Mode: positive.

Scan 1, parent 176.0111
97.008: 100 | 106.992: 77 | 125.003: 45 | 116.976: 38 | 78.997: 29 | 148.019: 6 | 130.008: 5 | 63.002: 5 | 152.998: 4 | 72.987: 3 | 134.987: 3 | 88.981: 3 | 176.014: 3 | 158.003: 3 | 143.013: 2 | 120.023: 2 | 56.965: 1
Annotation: Formula only (level 4): C4H5N3O3S, [M+H]+. Observed at 4.4 min.
Fragment ions: 116.976: C2HN2O2S+ loss of C2H5NO | 130.008: C3H4N3OS+ loss of CH2O2 | 148.019: C3H6N3O2S+ loss of CO | 176.014: C4H6N3O3S+ precursor

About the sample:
Species: Taonia atomaria
Acquired on: LCMS-qTOF
Preparation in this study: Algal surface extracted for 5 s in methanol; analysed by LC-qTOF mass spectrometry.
Study design: Surface metabolites of the brown alga Taonia atomaria were extracted by a brief methanol dip as part of the EMBRC-France EMPREINTES project.
Extract: methanol, 5 s surface dip
Material: algal surface extract
Study: Taonia atomaria EMPREINTES project
